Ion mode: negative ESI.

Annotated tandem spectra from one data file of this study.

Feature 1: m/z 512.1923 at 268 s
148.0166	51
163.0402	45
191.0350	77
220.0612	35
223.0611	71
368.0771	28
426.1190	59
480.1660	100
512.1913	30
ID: Composition C27H30NO9-; not identified further. Confidence 0.99.
Peak assignments: 512.1913 C27H30NO9- (precursor); 480.1660 C26H26NO8-; 426.1190 C22H20NO8-; 368.0771 C19H14NO7-; 223.0611 C11H11O5-; 220.0612 C11H10NO4-; 191.0350 C10H7O4-; 163.0402 C9H7O3-

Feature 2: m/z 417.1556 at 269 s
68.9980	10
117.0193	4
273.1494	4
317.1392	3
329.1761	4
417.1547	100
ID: Likely formula C22H26O8 ([M-H]-, ion C22H25O8-). Confidence 0.87.
Peak assignments: 417.1547 C22H25O8- (precursor); 329.1761 C20H25O4-; 317.1392 C18H21O5-; 273.1494 C17H21O3-; 117.0193 C4H5O4-; 68.9980 C3HO2-

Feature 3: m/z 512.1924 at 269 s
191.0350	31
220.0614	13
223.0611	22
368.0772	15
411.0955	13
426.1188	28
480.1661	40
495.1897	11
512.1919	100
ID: Composition C27H30NO9-; not identified further. Confidence 0.99.
Peak assignments: 512.1919 C27H30NO9- (precursor); 495.1897 C27H29NO8-•; 480.1661 C26H26NO8-; 426.1188 C22H20NO8-; 411.0955 C21H17NO8-•; 368.0772 C19H14NO7-; 223.0611 C11H11O5-; 220.0614 C11H10NO4-; 191.0350 C10H7O4-
